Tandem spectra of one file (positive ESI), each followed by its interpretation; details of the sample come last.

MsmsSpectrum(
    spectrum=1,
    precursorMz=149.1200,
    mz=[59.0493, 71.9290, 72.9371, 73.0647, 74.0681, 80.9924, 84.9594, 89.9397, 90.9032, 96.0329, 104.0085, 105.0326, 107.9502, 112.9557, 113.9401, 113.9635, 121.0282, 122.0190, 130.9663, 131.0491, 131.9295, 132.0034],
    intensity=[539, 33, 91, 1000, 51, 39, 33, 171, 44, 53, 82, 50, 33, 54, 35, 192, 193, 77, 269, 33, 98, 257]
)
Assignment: No annotation. Retention time: 48 s.

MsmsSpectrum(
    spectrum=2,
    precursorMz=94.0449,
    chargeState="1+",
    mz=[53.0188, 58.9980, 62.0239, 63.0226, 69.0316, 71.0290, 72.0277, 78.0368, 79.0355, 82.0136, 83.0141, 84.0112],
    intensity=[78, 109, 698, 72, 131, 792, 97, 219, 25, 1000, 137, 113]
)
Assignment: No annotation. Retention time: 50 s.

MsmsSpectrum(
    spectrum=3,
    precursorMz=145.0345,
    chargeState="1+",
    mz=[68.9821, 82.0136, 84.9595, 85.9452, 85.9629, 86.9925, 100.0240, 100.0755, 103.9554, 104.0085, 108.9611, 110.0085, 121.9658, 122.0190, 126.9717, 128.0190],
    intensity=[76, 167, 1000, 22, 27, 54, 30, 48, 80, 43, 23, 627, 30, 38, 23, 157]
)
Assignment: No annotation. Retention time: 51 s.

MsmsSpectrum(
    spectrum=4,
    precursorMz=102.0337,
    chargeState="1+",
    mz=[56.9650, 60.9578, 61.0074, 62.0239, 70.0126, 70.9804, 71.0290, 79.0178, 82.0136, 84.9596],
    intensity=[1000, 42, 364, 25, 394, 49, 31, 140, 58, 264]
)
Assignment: No annotation. Retention time: 53 s.

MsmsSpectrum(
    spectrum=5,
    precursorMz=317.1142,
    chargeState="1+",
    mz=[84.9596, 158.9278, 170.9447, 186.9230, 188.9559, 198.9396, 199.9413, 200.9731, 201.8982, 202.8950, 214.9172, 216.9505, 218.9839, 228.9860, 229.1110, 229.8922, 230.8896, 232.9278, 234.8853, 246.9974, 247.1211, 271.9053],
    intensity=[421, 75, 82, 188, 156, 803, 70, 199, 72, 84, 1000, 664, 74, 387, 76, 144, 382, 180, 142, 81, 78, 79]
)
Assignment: Not annotated. Retention time: 59 s.

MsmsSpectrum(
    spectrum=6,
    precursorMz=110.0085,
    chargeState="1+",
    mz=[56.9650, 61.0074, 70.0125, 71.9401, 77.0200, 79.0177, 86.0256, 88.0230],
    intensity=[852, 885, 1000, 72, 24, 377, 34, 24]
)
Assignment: Unassigned. Retention time: 60 s.

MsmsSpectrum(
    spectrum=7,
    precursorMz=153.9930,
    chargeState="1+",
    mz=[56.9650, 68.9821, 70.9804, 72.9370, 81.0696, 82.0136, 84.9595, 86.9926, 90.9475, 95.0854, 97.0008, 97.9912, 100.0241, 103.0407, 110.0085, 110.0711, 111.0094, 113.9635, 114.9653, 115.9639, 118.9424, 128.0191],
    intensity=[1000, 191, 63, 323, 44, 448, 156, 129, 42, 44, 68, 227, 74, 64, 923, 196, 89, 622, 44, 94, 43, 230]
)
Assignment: Not annotated. Retention time: 61 s.

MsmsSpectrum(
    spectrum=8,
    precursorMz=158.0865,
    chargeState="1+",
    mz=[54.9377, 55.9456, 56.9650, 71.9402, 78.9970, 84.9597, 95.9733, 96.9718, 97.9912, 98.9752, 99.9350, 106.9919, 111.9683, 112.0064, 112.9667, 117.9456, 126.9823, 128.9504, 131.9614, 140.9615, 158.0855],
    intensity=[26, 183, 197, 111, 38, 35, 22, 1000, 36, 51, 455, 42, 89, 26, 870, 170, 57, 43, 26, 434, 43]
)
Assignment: Unassigned. Retention time: 62 s.

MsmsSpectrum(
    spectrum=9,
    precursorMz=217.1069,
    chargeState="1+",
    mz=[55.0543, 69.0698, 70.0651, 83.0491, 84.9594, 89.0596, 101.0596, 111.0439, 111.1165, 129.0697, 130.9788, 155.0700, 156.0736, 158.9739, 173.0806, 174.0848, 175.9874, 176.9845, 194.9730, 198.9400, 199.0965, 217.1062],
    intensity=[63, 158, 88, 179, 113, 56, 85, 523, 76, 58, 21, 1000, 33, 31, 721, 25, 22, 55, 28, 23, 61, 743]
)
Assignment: The ion is C10H17O5+. Retention time: 67 s.
Fragment ions: 55.0543 C4H7+; 69.0698 C5H9+; 83.0491 C5H7O+; 89.0596 C4H9O2+; 101.0596 C5H9O2+; 111.0439 C6H7O2+; 111.1165 C8H15+; 155.0700 C8H11O3+; 173.0806 C8H13O4+; 199.0965 C10H15O4+; 217.1062 precursor

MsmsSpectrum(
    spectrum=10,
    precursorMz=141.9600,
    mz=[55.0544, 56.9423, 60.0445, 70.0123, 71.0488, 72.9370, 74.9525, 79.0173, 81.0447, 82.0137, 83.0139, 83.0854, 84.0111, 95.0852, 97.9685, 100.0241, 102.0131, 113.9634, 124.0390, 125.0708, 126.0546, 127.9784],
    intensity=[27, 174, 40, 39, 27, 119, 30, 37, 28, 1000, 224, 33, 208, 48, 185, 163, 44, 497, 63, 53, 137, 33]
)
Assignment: Unknown. Retention time: 69 s.

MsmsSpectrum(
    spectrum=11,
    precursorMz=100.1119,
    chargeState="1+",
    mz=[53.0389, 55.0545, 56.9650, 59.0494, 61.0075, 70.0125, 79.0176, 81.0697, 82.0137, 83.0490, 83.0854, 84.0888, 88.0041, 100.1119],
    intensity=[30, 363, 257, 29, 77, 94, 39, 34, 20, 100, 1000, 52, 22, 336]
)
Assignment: The ion is C6H14N+. Likely class: Organonitrogen compounds. Retention time: 75 s.
Fragment ions: 55.0545 C4H7+; 83.0854 C6H11+; 100.1119 precursor

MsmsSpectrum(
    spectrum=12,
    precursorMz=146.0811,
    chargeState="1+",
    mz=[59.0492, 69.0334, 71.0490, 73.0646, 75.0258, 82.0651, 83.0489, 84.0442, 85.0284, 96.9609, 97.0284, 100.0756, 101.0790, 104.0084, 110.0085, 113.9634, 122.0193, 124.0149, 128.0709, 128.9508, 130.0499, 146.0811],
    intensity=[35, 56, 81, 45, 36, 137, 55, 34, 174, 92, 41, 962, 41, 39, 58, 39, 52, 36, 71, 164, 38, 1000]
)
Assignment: Likely formula C6H11NO3 ([M+H]+, ion C6H12NO3+). Likely class: Carboxylic acids and derivatives. Retention time: 83 s.
Fragment ions: 69.0334 C4H5O+; 71.0490 C4H7O+; 73.0646 C4H9O+; 82.0651 C5H8N+; 83.0489 C5H7O+; 85.0284 C4H5O2+; 97.0284 C5H5O2+; 100.0756 C5H10NO+; 128.0709 C6H10NO2+; 146.0811 precursor

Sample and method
Organisms in the study include: Bacteria, Fungi
Instrument: Q Exactive Plus
Extract: 50% methanol soak
Material: wood shavings extract
Method: reverse phase LC-MS/MS, Q Exactive Plus
Study: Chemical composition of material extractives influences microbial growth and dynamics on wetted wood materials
Keywords: metabolomics, built environment, wood
Repository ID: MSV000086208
